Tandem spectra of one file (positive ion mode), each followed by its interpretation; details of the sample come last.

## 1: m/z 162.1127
m/z=55.0549; y=6; annotation=C4H7+ | m/z=56.0502; y=7; annotation=C3H6N+ | m/z=57.0342; y=2; annotation=C3H5O+ | m/z=59.0500; y=2; annotation=C3H7O+ | m/z=60.0815; y=36; annotation=C3H10N+ | m/z=84.0449; y=47; annotation=C4H6NO+ (C3H10O2 lost) | m/z=85.0288; y=14; annotation=C4H5O2+ (C3H11NO lost) | m/z=85.0481; y=2 |
m/z=100.0759; y=3; annotation=C5H10NO+ (C2H6O2 lost) | m/z=101.0601; y=13; annotation=C5H9O2+ (C2H7NO lost) | m/z=102.0917; y=11; annotation=C5H12NO+ (C2H4O2 lost) | m/z=103.0393; y=37; annotation=C4H7O3+ (C3H9N lost) | m/z=116.0708; y=22; annotation=C5H10NO2+ (C2H6O lost) | m/z=130.0499; y=11 | m/z=145.0497; y=4 | m/z=160.1080; y=3 |
m/z=160.1331; y=14 | m/z=162.1124; y=100; annotation=precursor
Call: The ion is C7H16NO3+. Eluted at 0.4 min.

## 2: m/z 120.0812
m/z=55.0549; y=5; annotation=C4H7+ (C4H3N lost) | m/z=56.0502; y=6; annotation=C3H6N+ (C5H4 lost) | m/z=72.0814; y=10 | m/z=73.0846; y=2 | m/z=74.0606; y=6 | m/z=91.0547; y=5; annotation=C7H7+ (CH3N lost) | m/z=93.0702; y=11; annotation=C7H9+ (HCN lost) | m/z=100.0761; y=2 |
m/z=101.0599; y=4 | m/z=102.0918; y=3 | m/z=103.0545; y=40; annotation=C8H7+ (NH3 lost) | m/z=104.0581; y=3 | m/z=118.0866; y=5 | m/z=120.0809; y=100; annotation=precursor
Call: The ion is C8H10N+. May be an in-source fragment. Eluted at 0.5 min.

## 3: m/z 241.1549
m/z=58.0658; y=15; annotation=C3H8N+ | m/z=70.0657; y=7; annotation=C4H8N+ | m/z=72.0813; y=8; annotation=C4H10N+ | m/z=74.0241; y=1; annotation=C2H4NO2+ | m/z=76.0400; y=1; annotation=C2H6NO2+ | m/z=82.0655; y=2; annotation=C5H8N+ | m/z=84.0448; y=2; annotation=C4H6NO+ | m/z=84.0812; y=11; annotation=C5H10N+ |
m/z=86.0969; y=2; annotation=C5H12N+ | m/z=98.0966; y=1; annotation=C6H12N+ | m/z=98.9845; y=2 | m/z=120.0116; y=2 | m/z=128.1070; y=3; annotation=C7H14NO+ | m/z=144.1016; y=1; annotation=C7H14NO2+ (C5H7NO lost) | m/z=151.9831; y=1 | m/z=168.1017; y=1; annotation=C9H14NO2+ (C3H7NO lost) |
m/z=196.0969; y=5; annotation=C10H14NO3+ (C2H7N lost) | m/z=241.1543; y=100; annotation=precursor
Call: Tentative composition C12H21N2O3+. Eluted at 0.5 min.

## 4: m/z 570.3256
m/z=60.0449; y=6; annotation=C2H6NO+ | m/z=70.0657; y=100; annotation=C4H8N+ | m/z=84.0812; y=26; annotation=C5H10N+ | m/z=86.0969; y=10; annotation=C5H12N+ | m/z=110.0712; y=6; annotation=C5H8N3+ | m/z=129.1024; y=11; annotation=C6H13N2O+ | m/z=130.0860; y=7; annotation=C6H12NO2+ | m/z=131.0813; y=7; annotation=C5H11N2O2+ |
m/z=137.0457; y=7 | m/z=141.1021; y=8; annotation=C7H13N2O+ | m/z=147.1127; y=10; annotation=C6H15N2O2+ | m/z=169.0970; y=6; annotation=C8H13N2O2+ | m/z=226.1550; y=4; annotation=C11H20N3O2+ | m/z=244.1653; y=20; annotation=C11H22N3O3+ | m/z=256.1281; y=5 | m/z=412.2550; y=6; annotation=C19H34N5O5+ |
m/z=570.3254; y=30; annotation=precursor
Call: Ion C25H44N7O8+, likely [M+H]+ of C25H43N7O8; structure open. Likely class: Polypeptides. Eluted at 0.5 min.
Possible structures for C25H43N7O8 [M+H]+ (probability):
CC(NC(=O)C(N)CO)C(=O)N1CCCC1C(=O)NC(C)C(=O)N1CCCC1C(=O)NC(CCCCN)C(=O)O (in silico): 14%
not listed: 86%

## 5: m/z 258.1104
m/z=60.0815; y=11; annotation=C3H10N+ | m/z=70.0657; y=7 | m/z=84.0812; y=9 | m/z=86.0969; y=32; annotation=C5H12N+ | m/z=98.9844; y=4; annotation=H4O4P+ | m/z=104.1073; y=100; annotation=C5H14NO+ | m/z=105.1105; y=5 | m/z=124.9999; y=22; annotation=C2H6O4P+ |
m/z=132.1019; y=11 | m/z=184.0731; y=10; annotation=C5H15NO4P+ (C3H6O2 lost) | m/z=200.0706; y=4 | m/z=258.1099; y=25; annotation=precursor
Call: [M+H]+ of Glycero-3-phosphocholine (C8H20NO6P); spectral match. C[N+](C)(C)CCOP(=O)([O-])OCC(O)CO. Eluted at 0.5 min.

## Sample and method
Source: Mus musculus
Acquired on: Q Exactive Plus
Sample metadata: intestine segment position: C; material: large intestine tissue; health: acute Chagas disease (T. cruzi infected); time: 10 days of treatment; treatment: carnitine
Title: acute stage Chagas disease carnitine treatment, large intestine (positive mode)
